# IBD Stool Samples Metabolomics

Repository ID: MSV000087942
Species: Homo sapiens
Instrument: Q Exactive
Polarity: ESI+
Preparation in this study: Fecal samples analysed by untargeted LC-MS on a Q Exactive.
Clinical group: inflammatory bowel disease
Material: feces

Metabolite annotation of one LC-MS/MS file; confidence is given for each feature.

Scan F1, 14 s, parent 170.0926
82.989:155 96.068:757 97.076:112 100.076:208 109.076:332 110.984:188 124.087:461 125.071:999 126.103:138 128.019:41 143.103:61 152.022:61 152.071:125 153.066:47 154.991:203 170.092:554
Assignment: Formula C7H11N3O2, ion [M+H]+. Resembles 1-Methyl-L-histidine (Cn1cnc(CC(N)C(=O)O)c1) but not peak for peak; possibly an isomer. The isomer 3-methylhistidine (Cn1cncc1CC(N)C(=O)O) fits about as well.
Annotated peaks: 97.076 = C5H9N2+ loss of C2H3NO2; 109.076 = C6H9N2+ loss of CH3NO2; 124.087 = C6H10N3+ loss of CH2O2; 125.071 = C6H9N2O+ loss of CH3NO; 126.103 = C6H12N3+ loss of CO2; 153.066 = C7H9N2O2+ loss of NH3; 170.092 = C7H12N3O2+ precursor

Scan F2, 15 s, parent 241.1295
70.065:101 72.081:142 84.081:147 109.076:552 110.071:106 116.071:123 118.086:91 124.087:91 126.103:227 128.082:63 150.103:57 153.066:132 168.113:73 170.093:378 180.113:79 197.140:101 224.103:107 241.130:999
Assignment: Tentative: Anserine (C10H16N4O3, [M+H]+), C(Cc1cncn1C)(NC(=O)CCN)C(=O)O, or a close isomer.
Annotated peaks: 109.076 = C6H9N2+; 110.071 = C5H8N3+; 124.087 = C6H10N3+; 126.103 = C6H12N3+; 150.103 = C8H12N3+ loss of C2H5NO3; 153.066 = C7H9N2O2+ loss of C3H8N2O; 168.113 = C8H14N3O+ loss of C2H3NO2; 170.093 = C7H12N3O2+ loss of C3H5NO; 180.113 = C9H14N3O+ loss of CH3NO2; 197.140 = C9H17N4O+ loss of CO2; 224.103 = C10H14N3O3+ loss of NH3; 241.130 = C10H17N4O3+ precursor

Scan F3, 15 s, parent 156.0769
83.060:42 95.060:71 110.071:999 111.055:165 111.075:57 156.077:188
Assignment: Level 3: C6H9N3O2 | [M+H]+ | histidine or isomer | NC(Cc1cnc[nH]1)C(=O)O.
Annotated peaks: 83.060 = C4H7N2+ loss of C2H3NO2; 95.060 = C5H7N2+ loss of CH3NO2; 110.071 = C5H8N3+ loss of CH2O2; 156.077 = C6H10N3O2+ precursor

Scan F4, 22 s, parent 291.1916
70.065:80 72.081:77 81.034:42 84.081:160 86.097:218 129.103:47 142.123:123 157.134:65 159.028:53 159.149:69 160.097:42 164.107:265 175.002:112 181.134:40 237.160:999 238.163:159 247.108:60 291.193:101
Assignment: Ion formula probably C13H27N2O5+.
Structure candidates for C13H26N2O5 [M+H]+, most likely first: CCC(=O)NCCCCCNCC(=O)C(O)C(O)CO (in silico) 0.13; something else 0.87
Annotated peaks: 70.065 = C4H8N+; 72.081 = C4H10N+; 81.034 = C5H5O+; 84.081 = C5H10N+; 86.097 = C5H12N+; 129.103 = C6H13N2O+; 142.123 = C8H16NO+; 157.134 = C8H17N2O+; 159.149 = C8H19N2O+; 160.097 = C7H14NO3+; 164.107 = C10H14NO+; 181.134 = C10H17N2O+; 237.160 = C13H21N2O2+ loss of 3 H2O; 291.193 = C13H27N2O5+ precursor

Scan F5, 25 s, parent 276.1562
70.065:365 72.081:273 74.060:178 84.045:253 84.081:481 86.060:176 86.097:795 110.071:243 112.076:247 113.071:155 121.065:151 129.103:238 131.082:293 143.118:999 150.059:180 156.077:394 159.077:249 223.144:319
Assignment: Ion C11H22N3O5+, likely [M+H]+ of C11H21N3O5; structure open.
Structure candidates for C11H21N3O5 [M+H]+, most likely first: Gly-Leu-Ser, CC(C)CC(NC(=O)CN)C(=O)NC(CO)C(=O)O 0.15; something else 0.85
Annotated peaks: 70.065 = C4H8N+; 72.081 = C4H10N+; 74.060 = C3H8NO+; 84.045 = C4H6NO+; 84.081 = C5H10N+; 86.060 = C4H8NO+; 86.097 = C5H12N+; 110.071 = C5H8N3+; 112.076 = C6H10NO+; 113.071 = C5H9N2O+; 121.065 = C8H9O+; 129.103 = C6H13N2O+; 131.082 = C5H11N2O2+; 143.118 = C7H15N2O+; 156.077 = C6H10N3O2+; 159.077 = C6H11N2O3+

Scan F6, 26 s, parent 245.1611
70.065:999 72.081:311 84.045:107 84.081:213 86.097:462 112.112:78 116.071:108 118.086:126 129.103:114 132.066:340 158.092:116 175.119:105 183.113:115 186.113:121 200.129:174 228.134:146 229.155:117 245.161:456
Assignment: Ion C10H21N4O3+, likely [M+H]+ of C10H20N4O3; structure open. Class: Carboxylic acids and derivatives.
Structure candidates for C10H20N4O3 [M+H]+, most likely first: C4:0 N-Acyl Arginine, CCCC(=O)NC(CCCNC(=N)N)C(=O)O (in silico) 0.07; CC(C)C(=O)NC(CCCNC(=N)N)C(=O)O (in silico) 0.04; something else 0.89
Annotated peaks: 70.065 = C4H8N+; 72.081 = C4H10N+; 84.045 = C4H6NO+; 84.081 = C5H10N+; 86.097 = C5H12N+; 112.112 = C7H14N+; 116.071 = C5H10NO2+; 118.086 = C5H12NO2+; 129.103 = C6H13N2O+; 132.066 = C5H10NO3+; 158.092 = C6H12N3O2+ loss of C4H9NO; 175.119 = C6H15N4O2+ loss of C4H6O; 183.113 = C9H15N2O2+ loss of CH6N2O; 186.113 = C9H16NO3+ loss of CH5N3; 228.134 = C10H18N3O3+ loss of NH3; 245.161 = C10H21N4O3+ precursor

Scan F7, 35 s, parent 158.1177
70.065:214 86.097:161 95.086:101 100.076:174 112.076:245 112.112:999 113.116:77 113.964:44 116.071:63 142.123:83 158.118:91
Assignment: Ion C8H16NO2+, likely [M+H]+ of C8H15NO2; structure open. Class: Carboxylic acids and derivatives.
Annotated peaks: 70.065 = C4H8N+ loss of C4H8O2; 86.097 = C5H12N+ loss of C3H4O2; 95.086 = C7H11+ loss of CH5NO2; 100.076 = C5H10NO+ loss of C3H6O; 112.076 = C6H10NO+ loss of C2H6O; 112.112 = C7H14N+ loss of CH2O2; 116.071 = C5H10NO2+ loss of C3H6; 158.118 = C8H16NO2+ precursor

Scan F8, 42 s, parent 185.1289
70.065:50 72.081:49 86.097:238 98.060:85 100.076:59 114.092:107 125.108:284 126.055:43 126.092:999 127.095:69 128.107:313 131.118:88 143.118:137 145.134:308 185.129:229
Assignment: Ion formula C9H17N2O2+; adduct and structure open.
Structure candidates for C9H16N2O2 [M+H]+, most likely first: N-[3-(2-oxopyrrolidin-1-yl)propyl]acetamide, CC(=O)NCCCN1CCCC1=O 0.39; N-(4-acetamidobutyl)prop-2-enamide, C=CC(=O)NCCCCNC(C)=O (in silico) 0.03; something else 0.58
Annotated peaks: 70.065 = C4H8N+; 72.081 = C4H10N+; 86.097 = C5H12N+ loss of C4H5NO2; 98.060 = C5H8NO+ loss of C4H9NO; 100.076 = C5H10NO+ loss of C4H7NO; 114.092 = C6H12NO+ loss of C3H5NO; 125.108 = C7H13N2+ loss of C2H4O2; 126.055 = C6H8NO2+ loss of C3H9N; 126.092 = C7H12NO+ loss of C2H5NO; 128.107 = C7H14NO+ loss of C2H3NO; 131.118 = C6H15N2O+ loss of C3H2O; 143.118 = C7H15N2O+ loss of C2H2O; 185.129 = C9H17N2O2+ precursor

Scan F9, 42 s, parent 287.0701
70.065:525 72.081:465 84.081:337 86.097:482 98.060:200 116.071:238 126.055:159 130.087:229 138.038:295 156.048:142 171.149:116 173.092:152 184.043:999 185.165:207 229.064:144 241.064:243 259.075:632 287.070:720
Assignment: Ion formula probably C11H15N2O5S+.
Annotated peaks: 70.065 = C4H8N+; 72.081 = C4H10N+; 84.081 = C5H10N+; 86.097 = C5H12N+; 98.060 = C5H8NO+; 116.071 = C5H10NO2+; 126.055 = C6H8NO2+; 130.087 = C6H12NO2+; 138.038 = C7H8NS+; 156.048 = C7H10NOS+; 173.092 = C7H13N2O3+; 184.043 = C8H10NO2S+; 229.064 = C9H13N2O3S+ loss of C2H2O2; 241.064 = C10H13N2O3S+ loss of CH2O2; 259.075 = C10H15N2O4S+ loss of CO; 287.070 = C11H15N2O5S+ precursor

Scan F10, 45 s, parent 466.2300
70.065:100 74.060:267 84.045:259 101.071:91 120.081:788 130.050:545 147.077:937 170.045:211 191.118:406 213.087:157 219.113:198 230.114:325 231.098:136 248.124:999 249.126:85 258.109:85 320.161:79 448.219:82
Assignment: Ion C21H32N5O7+, likely [M+H]+ of C21H31N5O7; structure open.
Structure candidates for C21H31N5O7 [M+H]+, most likely first: CC(N)C(=O)NC(Cc1ccccc1)C(=O)NC(C(=O)NC(CCC(N)=O)C(=O)O)C(C)O (in silico) 0.09; CC(NC(=O)C(N)Cc1ccccc1)C(=O)NC(C(=O)NC(CCC(N)=O)C(=O)O)C(C)O (in silico) 0.05; something else 0.86
Annotated peaks: 70.065 = C4H8N+; 74.060 = C3H8NO+; 84.045 = C4H6NO+; 101.071 = C4H9N2O+; 120.081 = C8H10N+; 130.050 = C5H8NO3+; 147.077 = C5H11N2O3+; 170.045 = C7H8NO4+; 191.118 = C11H15N2O+; 213.087 = C9H13N2O4+; 219.113 = C12H15N2O2+; 230.114 = C9H16N3O4+; 231.098 = C9H15N2O5+; 248.124 = C9H18N3O5+; 258.109 = C10H16N3O5+; 320.161 = C16H22N3O4+; 448.219 = C21H30N5O6+ loss of H2O

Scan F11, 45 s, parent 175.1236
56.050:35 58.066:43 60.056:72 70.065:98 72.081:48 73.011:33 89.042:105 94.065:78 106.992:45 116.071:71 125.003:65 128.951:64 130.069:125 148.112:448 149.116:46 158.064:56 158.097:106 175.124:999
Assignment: Ion formula C11H15N2+; adduct and structure open. May be an in-source fragment.
Annotated peaks: 56.050 = C3H6N+; 58.066 = C3H8N+; 70.065 = C4H8N+; 72.081 = C4H10N+; 94.065 = C6H8N+ loss of C5H7N; 148.112 = C10H14N+ loss of HCN; 158.097 = C11H12N+ loss of NH3; 175.124 = C11H15N2+ precursor

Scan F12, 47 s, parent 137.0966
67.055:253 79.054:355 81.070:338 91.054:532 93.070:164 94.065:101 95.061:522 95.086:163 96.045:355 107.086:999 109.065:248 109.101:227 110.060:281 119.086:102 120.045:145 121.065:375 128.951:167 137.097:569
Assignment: Ion formula C9H13O+; adduct and structure open. May be an in-source fragment.
Annotated peaks: 67.055 = C5H7+ loss of C4H6O; 79.054 = C6H7+ loss of C3H6O; 81.070 = C6H9+ loss of C3H4O; 91.054 = C7H7+ loss of C2H6O; 93.070 = C7H9+ loss of C2H4O; 95.086 = C7H11+ loss of C2H2O; 107.086 = C8H11+ loss of CH2O; 109.065 = C7H9O+ loss of C2H4; 109.101 = C8H13+ loss of CO; 119.086 = C9H11+ loss of H2O; 121.065 = C8H9O+ loss of CH4; 137.097 = C9H13O+ precursor

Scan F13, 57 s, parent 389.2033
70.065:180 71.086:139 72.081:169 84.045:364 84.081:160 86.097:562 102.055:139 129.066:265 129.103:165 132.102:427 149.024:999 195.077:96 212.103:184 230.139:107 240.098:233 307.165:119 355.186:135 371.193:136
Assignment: Ion C16H29N4O7+, likely [M+H]+ of C16H28N4O7; structure open.
Structure candidates for C16H28N4O7 [M+H]+, most likely first: Glu-Gln-Leu, CC(C)CC(NC(=O)C(CCC(N)=O)NC(=O)C(N)CCC(=O)O)C(=O)O 0.18; Gln-Glu-Leu, CC(C)CC(NC(=O)C(CCC(=O)O)NC(=O)C(N)CCC(N)=O)C(=O)O 0.06; Glu-Gln-Ile, CCC(C)C(NC(=O)C(CCC(N)=O)NC(=O)C(N)CCC(=O)O)C(=O)O 0.04; something else 0.72
Annotated peaks: 70.065 = C4H8N+; 71.086 = C5H11+; 72.081 = C4H10N+; 84.045 = C4H6NO+; 84.081 = C5H10N+; 86.097 = C5H12N+; 102.055 = C4H8NO2+; 129.066 = C5H9N2O2+; 129.103 = C6H13N2O+; 132.102 = C6H14NO2+; 149.024 = C8H5O3+; 195.077 = C9H11N2O3+; 212.103 = C9H14N3O3+; 230.139 = C11H20NO4+; 240.098 = C10H14N3O4+; 371.193 = C16H27N4O6+ loss of H2O

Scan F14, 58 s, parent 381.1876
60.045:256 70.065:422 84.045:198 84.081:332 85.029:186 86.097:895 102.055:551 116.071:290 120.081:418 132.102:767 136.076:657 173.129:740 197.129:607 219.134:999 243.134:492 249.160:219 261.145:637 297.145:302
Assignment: Ion C15H29N2O9+, likely [M+H]+ of C15H28N2O9; structure open.
Annotated peaks: 60.045 = C2H6NO+; 70.065 = C4H8N+; 84.045 = C4H6NO+; 84.081 = C5H10N+; 85.029 = C4H5O2+; 86.097 = C5H12N+; 102.055 = C4H8NO2+; 116.071 = C5H10NO2+; 120.081 = C8H10N+; 132.102 = C6H14NO2+; 136.076 = C8H10NO+; 173.129 = C8H17N2O2+; 197.129 = C10H17N2O2+; 219.134 = C9H19N2O4+; 243.134 = C11H19N2O4+; 249.160 = C14H21N2O2+; 261.145 = C11H21N2O5+; 297.145 = C14H21N2O5+ loss of CH8O4

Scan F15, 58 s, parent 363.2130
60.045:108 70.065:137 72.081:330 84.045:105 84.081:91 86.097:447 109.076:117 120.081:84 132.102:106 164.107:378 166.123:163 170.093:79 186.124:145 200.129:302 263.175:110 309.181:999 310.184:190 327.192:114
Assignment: Ion C16H31N2O7+, likely [M+H]+ of C16H30N2O7; structure open.
Annotated peaks: 60.045 = C2H6NO+; 70.065 = C4H8N+; 72.081 = C4H10N+; 84.045 = C4H6NO+; 84.081 = C5H10N+; 86.097 = C5H12N+; 109.076 = C6H9N2+; 120.081 = C8H10N+; 132.102 = C6H14NO2+; 164.107 = C10H14NO+; 166.123 = C10H16NO+; 200.129 = C10H18NO3+; 263.175 = C15H23N2O2+; 309.181 = C16H25N2O4+ loss of 3 H2O; 327.192 = C16H27N2O5+ loss of 2 H2O

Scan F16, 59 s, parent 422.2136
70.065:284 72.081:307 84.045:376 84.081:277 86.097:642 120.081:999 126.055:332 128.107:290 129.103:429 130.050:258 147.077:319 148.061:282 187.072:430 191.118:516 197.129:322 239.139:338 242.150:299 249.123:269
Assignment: Ion formula C17H32N3O9+; adduct and structure open. Another ion of the same compound would help confirm this.
Annotated peaks: 70.065 = C4H8N+; 72.081 = C4H10N+; 84.045 = C4H6NO+; 84.081 = C5H10N+; 86.097 = C5H12N+; 120.081 = C8H10N+; 126.055 = C6H8NO2+; 128.107 = C7H14NO+; 129.103 = C6H13N2O+; 130.050 = C5H8NO3+; 147.077 = C5H11N2O3+; 148.061 = C5H10NO4+; 187.072 = C7H11N2O4+; 191.118 = C11H15N2O+; 197.129 = C10H17N2O2+; 239.139 = C12H19N2O3+; 242.150 = C11H20N3O3+

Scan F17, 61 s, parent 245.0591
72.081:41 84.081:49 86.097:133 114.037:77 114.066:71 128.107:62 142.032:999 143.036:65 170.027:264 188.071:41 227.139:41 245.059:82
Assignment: Ion C9H13N2O4S+, likely [M+H]+ of C9H12N2O4S; structure open.
Structure candidates for C9H12N2O4S [M+H]+, most likely first: O=C(O)CNC(=O)C1CSC2CCC(=O)N21 (in silico) 0.13; Cc1sc(=O)n(CC(=O)NCC(=O)O)c1C 0.06; something else 0.81
Annotated peaks: 72.081 = C4H10N+; 84.081 = C5H10N+; 114.037 = C5H8NS+; 142.032 = C6H8NOS+; 170.027 = C7H8NO2S+ loss of C2H5NO2; 245.059 = C9H13N2O4S+ precursor

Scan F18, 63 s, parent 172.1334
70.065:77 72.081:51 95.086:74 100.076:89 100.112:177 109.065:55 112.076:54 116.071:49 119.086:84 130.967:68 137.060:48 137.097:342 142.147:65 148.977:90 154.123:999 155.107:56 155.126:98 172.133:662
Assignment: Tentative: gabapentin (C9H17NO2, [M+H]+), C1CCC(CN)(CC(=O)O)CC1, or a close isomer.
Annotated peaks: 95.086 = C7H11+ loss of C2H7NO2; 119.086 = C9H11+ loss of 2 H2O + NH3; 137.097 = C9H13O+ loss of H2O + NH3; 154.123 = C9H16NO+ loss of H2O; 155.107 = C9H15O2+ loss of NH3; 172.133 = C9H18NO2+ precursor

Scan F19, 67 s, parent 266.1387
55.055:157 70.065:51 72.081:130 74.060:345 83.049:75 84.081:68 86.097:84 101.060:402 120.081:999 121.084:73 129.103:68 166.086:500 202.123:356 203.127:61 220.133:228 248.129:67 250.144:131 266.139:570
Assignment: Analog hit: H-Thr-Phe-OH | CC(O)C(N)C(=O)NC(Cc1ccccc1)C(=O)O | [M+H]+ | delta -0.9952 | +CH -N. Ion C14H20NO4+, neutral C14H19NO4. Treat the relationship as a lead only.
Annotated peaks: 55.055 = C4H7+; 70.065 = C4H8N+; 72.081 = C4H10N+; 74.060 = C3H8NO+; 83.049 = C5H7O+; 84.081 = C5H10N+; 86.097 = C5H12N+; 101.060 = C5H9O2+; 120.081 = C8H10N+; 166.086 = C9H12NO2+; 202.123 = C13H16NO+ loss of CH2O2 + H2O; 220.133 = C13H18NO2+ loss of CH2O2; 248.129 = C14H18NO3+ loss of H2O; 266.139 = C14H20NO4+ precursor

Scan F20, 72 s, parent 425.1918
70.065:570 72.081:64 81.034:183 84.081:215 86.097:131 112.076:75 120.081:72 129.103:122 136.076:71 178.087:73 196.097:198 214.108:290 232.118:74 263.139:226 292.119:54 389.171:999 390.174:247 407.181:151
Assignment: Ion C20H29N2O8+, likely [M+H]+ of C20H28N2O8; structure open. Class: Carboxylic acids and derivatives.
Structure candidates for C20H28N2O8 [M+H]+, most likely first: O=C(O)C(Cc1ccccc1)NC(=O)C1CCCN1CC(=O)C(O)C(O)C(O)CO (in silico) 0.10; O=C(O)C(Cc1ccccc1)NC(=O)C1CCCN1CC1(O)OC(CO)C(O)C1O (in silico) 0.09; something else 0.81
Annotated peaks: 70.065 = C4H8N+; 72.081 = C4H10N+; 81.034 = C5H5O+; 84.081 = C5H10N+; 86.097 = C5H12N+; 112.076 = C6H10NO+; 120.081 = C8H10N+; 129.103 = C6H13N2O+; 136.076 = C8H10NO+; 178.087 = C10H12NO2+; 196.097 = C10H14NO3+; 214.108 = C10H16NO4+; 232.118 = C10H18NO5+; 263.139 = C14H19N2O3+; 292.119 = C15H18NO5+; 389.171 = C20H25N2O6+ loss of 2 H2O; 407.181 = C20H27N2O7+ loss of H2O

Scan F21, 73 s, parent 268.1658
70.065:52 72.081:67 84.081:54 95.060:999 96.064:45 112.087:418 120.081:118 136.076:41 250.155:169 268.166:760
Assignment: Ion C13H22N3O3+, likely [M+H]+ of C13H21N3O3; structure open. Class: Fatty Acyls.
Structure candidates for C13H21N3O3 [M+H]+, most likely first: O=C(O)CCCCCCC(=O)NCCc1cnc[nH]1 (in silico) 0.18; something else 0.82
Annotated peaks: 70.065 = C4H8N+; 72.081 = C4H10N+; 84.081 = C5H10N+; 95.060 = C5H7N2+; 112.087 = C5H10N3+; 120.081 = C8H10N+; 136.076 = C8H10NO+; 250.155 = C13H20N3O2+ loss of H2O; 268.166 = C13H22N3O3+ precursor

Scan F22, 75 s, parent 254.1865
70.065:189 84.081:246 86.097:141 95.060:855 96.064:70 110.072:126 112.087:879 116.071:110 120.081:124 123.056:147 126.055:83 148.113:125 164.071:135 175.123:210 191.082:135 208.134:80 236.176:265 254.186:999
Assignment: Ion C13H24N3O2+, likely [M+H]+ of C13H23N3O2; structure open.
Annotated peaks: 70.065 = C4H8N+; 84.081 = C5H10N+; 86.097 = C5H12N+; 95.060 = C5H7N2+; 110.072 = C5H8N3+; 112.087 = C5H10N3+; 116.071 = C5H10NO2+; 120.081 = C8H10N+; 123.056 = C6H7N2O+; 126.055 = C6H8NO2+; 148.113 = C10H14N+; 175.123 = C11H15N2+ loss of C2H9NO2; 208.134 = C12H18NO2+ loss of CH6N2; 236.176 = C13H22N3O+ loss of H2O; 254.186 = C13H24N3O2+ precursor

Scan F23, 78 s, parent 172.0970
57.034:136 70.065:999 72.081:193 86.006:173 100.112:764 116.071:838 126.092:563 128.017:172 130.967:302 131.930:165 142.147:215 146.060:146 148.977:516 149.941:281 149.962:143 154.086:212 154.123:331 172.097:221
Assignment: Ion formula C8H14NO3+; adduct and structure open. May be an in-source fragment.
Annotated peaks: 57.034 = C3H5O+; 70.065 = C4H8N+; 72.081 = C4H10N+; 100.112 = C6H14N+ loss of C2O3; 116.071 = C5H10NO2+ loss of C3H4O; 126.092 = C7H12NO+ loss of CH2O2; 154.086 = C8H12NO2+ loss of H2O; 172.097 = C8H14NO3+ precursor

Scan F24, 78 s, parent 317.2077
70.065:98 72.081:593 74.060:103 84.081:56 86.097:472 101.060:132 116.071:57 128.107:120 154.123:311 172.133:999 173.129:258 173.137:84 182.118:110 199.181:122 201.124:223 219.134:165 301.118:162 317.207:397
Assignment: Ion C15H29N2O5+, likely [M+H]+ of C15H28N2O5; structure open.
Annotated peaks: 70.065 = C4H8N+; 72.081 = C4H10N+; 74.060 = C3H8NO+; 84.081 = C5H10N+; 86.097 = C5H12N+; 101.060 = C5H9O2+; 116.071 = C5H10NO2+; 128.107 = C7H14NO+; 154.123 = C9H16NO+; 172.133 = C9H18NO2+; 173.129 = C8H17N2O2+; 182.118 = C10H16NO2+; 199.181 = C11H23N2O+; 201.124 = C9H17N2O3+; 219.134 = C9H19N2O4+ loss of C6H10O; 317.207 = C15H29N2O5+ precursor

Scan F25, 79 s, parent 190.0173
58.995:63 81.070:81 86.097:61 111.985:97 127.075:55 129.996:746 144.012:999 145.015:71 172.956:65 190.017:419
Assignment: Ion C6H8NO4S+, likely [M+H]+ of C6H7NO4S; structure open.
Structure candidates for C6H7NO4S [M+H]+, most likely first: COC(=O)C1=NC(C(=O)O)CS1 (in silico) 0.13; Lanthionine ketimine, O=C(O)C1=NC(C(=O)O)CSC1 0.10; O=C(O)CC1N=C(C(=O)O)CS1 0.09; something else 0.68
Annotated peaks: 58.995 = C2H3S+; 111.985 = C4H2NOS+ loss of C2H6O3; 129.996 = C4H4NO2S+ loss of C2H4O2; 144.012 = C5H6NO2S+ loss of CH2O2; 190.017 = C6H8NO4S+ precursor

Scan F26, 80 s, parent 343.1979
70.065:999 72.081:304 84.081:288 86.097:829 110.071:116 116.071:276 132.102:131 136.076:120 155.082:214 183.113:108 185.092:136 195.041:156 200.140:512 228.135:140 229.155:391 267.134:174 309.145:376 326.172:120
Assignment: Ion C15H27N4O5+, likely [M+H]+ of C15H26N4O5; structure open.
Structure candidates for C15H26N4O5 [M+H]+, most likely first: Asn-Ile-Pro, CCC(C)C(NC(=O)C(N)CC(N)=O)C(=O)N1CCCC1C(=O)O 0.11; Asn-Leu-Pro, CC(C)CC(NC(=O)C(N)CC(N)=O)C(=O)N1CCCC1C(=O)O 0.06; something else 0.83
Annotated peaks: 70.065 = C4H8N+; 72.081 = C4H10N+; 84.081 = C5H10N+; 86.097 = C5H12N+; 110.071 = C5H8N3+; 116.071 = C5H10NO2+; 132.102 = C6H14NO2+; 136.076 = C8H10NO+; 155.082 = C7H11N2O2+; 183.113 = C9H15N2O2+; 185.092 = C8H13N2O3+; 200.140 = C9H18N3O2+; 228.135 = C10H18N3O3+; 229.155 = C11H21N2O3+; 267.134 = C13H19N2O4+ loss of C2H8N2O; 326.172 = C15H24N3O5+ loss of NH3

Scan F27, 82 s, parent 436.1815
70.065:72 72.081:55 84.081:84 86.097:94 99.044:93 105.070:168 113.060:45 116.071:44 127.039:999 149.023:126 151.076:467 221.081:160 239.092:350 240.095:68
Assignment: Ion formula C18H30NO11+; adduct and structure open.
Annotated peaks: 99.044 = C5H7O2+; 105.070 = C8H9+; 113.060 = C6H9O2+; 127.039 = C6H7O3+; 149.023 = C8H5O3+; 151.076 = C9H11O2+; 221.081 = C12H13O4+; 239.092 = C12H15O5+

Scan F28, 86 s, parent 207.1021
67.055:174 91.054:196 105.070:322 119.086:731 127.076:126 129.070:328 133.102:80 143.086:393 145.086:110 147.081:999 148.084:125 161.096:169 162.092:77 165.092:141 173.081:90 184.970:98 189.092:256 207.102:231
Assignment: Ion formula C12H15O3+; adduct and structure open.
Annotated peaks: 67.055 = C5H7+; 91.054 = C7H7+; 105.070 = C8H9+; 119.086 = C9H11+ loss of C3H4O3; 127.076 = C7H11O2+ loss of C5H4O; 129.070 = C10H9+ loss of C2H6O3; 133.102 = C10H13+ loss of C2H2O3; 143.086 = C11H11+ loss of CH2O2 + H2O; 147.081 = C10H11O+ loss of C2H4O2; 161.096 = C11H13O+ loss of CH2O2; 165.092 = C10H13O2+ loss of C2H2O; 189.092 = C12H13O2+ loss of H2O; 207.102 = C12H15O3+ precursor

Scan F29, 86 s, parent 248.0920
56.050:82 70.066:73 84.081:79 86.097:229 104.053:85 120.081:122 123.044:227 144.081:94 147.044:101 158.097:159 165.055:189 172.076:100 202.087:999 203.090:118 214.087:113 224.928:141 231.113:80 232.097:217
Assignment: Ion C13H14NO4+, likely [M+H]+ of C13H13NO4; structure open.
Structure candidates for C13H13NO4 [M+H]+, most likely first: 2-(but-2-ynoylamino)-3-(4-hydroxyphenyl)propanoic acid, CC#CC(=O)NC(Cc1ccc(O)cc1)C(=O)O 0.38; something else 0.62
Annotated peaks: 56.050 = C3H6N+; 70.066 = C4H8N+; 84.081 = C5H10N+; 120.081 = C8H10N+; 123.044 = C7H7O2+; 144.081 = C10H10N+; 147.044 = C9H7O2+; 158.097 = C11H12N+ loss of C2H2O4; 165.055 = C9H9O3+ loss of C4H5NO; 172.076 = C11H10NO+ loss of C2H4O3; 202.087 = C12H12NO2+ loss of CH2O2
